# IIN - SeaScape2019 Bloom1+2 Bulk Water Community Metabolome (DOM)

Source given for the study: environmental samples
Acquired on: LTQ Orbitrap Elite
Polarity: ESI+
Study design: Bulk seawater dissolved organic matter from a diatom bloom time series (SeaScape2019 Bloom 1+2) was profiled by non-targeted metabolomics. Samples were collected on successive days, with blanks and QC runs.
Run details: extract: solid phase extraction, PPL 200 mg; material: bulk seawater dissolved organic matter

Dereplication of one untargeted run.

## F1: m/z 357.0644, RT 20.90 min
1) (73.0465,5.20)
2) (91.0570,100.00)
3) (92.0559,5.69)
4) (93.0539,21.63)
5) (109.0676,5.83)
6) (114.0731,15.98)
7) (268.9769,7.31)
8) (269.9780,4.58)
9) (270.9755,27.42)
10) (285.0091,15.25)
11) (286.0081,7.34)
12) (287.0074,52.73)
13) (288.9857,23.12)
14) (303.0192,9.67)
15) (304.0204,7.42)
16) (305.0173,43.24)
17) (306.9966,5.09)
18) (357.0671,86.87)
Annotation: No annotation.

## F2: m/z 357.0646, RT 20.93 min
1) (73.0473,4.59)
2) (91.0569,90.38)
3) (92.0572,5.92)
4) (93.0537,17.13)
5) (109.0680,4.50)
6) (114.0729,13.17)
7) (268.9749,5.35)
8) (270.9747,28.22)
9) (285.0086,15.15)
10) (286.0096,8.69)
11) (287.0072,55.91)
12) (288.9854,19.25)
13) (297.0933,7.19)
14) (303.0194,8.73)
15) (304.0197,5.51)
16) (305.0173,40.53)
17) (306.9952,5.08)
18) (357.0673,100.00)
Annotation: Unknown.

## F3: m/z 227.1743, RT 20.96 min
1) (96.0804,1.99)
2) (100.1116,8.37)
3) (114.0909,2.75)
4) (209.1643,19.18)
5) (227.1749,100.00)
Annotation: Peaks explained: 209.1643 C12H21N2O+, 100.1116 C6H14N+. Likely formula C12H22N2O2 ([M+H]+, ion C12H23N2O2+). (p = 0.93).
Possible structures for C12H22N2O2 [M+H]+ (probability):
- 1,8-diazacyclotetradeca-7,14-diene-7,14-diol, OC1=NCCCCCC(O)=NCCCCC1, p=0.41
- 1,8-diazacyclotetradecane-2,7-dione, O=C1CCCCC(=O)NCCCCCCN1, p=0.11
- 6-(3,4,5,6-tetrahydro-2H-azepin-7-ylamino)hexanoic acid, O=C(O)CCCCCNC1=NCCCCC1, p=0.06
- none of these, p=0.42

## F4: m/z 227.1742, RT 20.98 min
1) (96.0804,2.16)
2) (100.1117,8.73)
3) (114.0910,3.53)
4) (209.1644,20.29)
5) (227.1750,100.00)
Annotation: Fragment formulas: 209.1644 C12H21N2O+, 100.1117 C6H14N+. Likely formula C12H22N2O2 ([M+H]+, ion C12H23N2O2+). (p = 0.93).
Possible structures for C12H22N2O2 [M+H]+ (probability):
- 1,8-diazacyclotetradeca-7,14-diene-7,14-diol, OC1=NCCCCCC(O)=NCCCCC1, p=0.41
- 1,8-diazacyclotetradecane-2,7-dione, O=C1CCCCC(=O)NCCCCCCN1, p=0.11
- 6-(3,4,5,6-tetrahydro-2H-azepin-7-ylamino)hexanoic acid, O=C(O)CCCCCNC1=NCCCCC1, p=0.06
- none of these, p=0.42

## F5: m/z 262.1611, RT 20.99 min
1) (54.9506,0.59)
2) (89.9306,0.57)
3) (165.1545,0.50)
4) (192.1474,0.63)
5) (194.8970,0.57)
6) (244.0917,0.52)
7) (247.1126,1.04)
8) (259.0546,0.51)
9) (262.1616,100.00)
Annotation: Unknown.

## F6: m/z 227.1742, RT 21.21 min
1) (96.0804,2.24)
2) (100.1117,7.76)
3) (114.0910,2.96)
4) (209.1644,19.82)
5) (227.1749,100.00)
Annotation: Main product ions: 209.1644 C12H21N2O+, 100.1117 C6H14N+. Likely formula C12H22N2O2 ([M+H]+, ion C12H23N2O2+). (p = 0.93).
Possible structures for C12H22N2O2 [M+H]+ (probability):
- 1,8-diazacyclotetradeca-7,14-diene-7,14-diol, OC1=NCCCCCC(O)=NCCCCC1, p=0.41
- 1,8-diazacyclotetradecane-2,7-dione, O=C1CCCCC(=O)NCCCCCCN1, p=0.11
- 6-(3,4,5,6-tetrahydro-2H-azepin-7-ylamino)hexanoic acid, O=C(O)CCCCCNC1=NCCCCC1, p=0.06
- none of these, p=0.42

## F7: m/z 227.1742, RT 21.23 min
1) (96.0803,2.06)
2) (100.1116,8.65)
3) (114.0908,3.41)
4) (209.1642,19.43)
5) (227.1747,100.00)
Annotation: Peaks explained: 209.1642 C12H21N2O+, 114.0908 C6H12NO+, 100.1116 C6H14N+, 96.0803 C6H10N+. Likely formula C12H22N2O2 ([M+H]+, ion C12H23N2O2+). (p = 0.93).
Possible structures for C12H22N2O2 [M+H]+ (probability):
- 1,8-diazacyclotetradeca-7,14-diene-7,14-diol, OC1=NCCCCCC(O)=NCCCCC1, p=0.41
- 1,8-diazacyclotetradecane-2,7-dione, O=C1CCCCC(=O)NCCCCCCN1, p=0.11
- 6-(3,4,5,6-tetrahydro-2H-azepin-7-ylamino)hexanoic acid, O=C(O)CCCCCNC1=NCCCCC1, p=0.06
- none of these, p=0.42

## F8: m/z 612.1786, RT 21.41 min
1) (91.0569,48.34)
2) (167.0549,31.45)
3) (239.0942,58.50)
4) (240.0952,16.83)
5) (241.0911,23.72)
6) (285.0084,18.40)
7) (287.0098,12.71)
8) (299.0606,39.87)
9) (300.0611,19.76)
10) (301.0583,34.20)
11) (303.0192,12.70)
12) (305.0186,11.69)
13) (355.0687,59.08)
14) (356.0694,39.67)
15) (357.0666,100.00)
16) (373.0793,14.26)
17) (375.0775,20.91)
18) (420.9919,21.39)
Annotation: Not annotated.
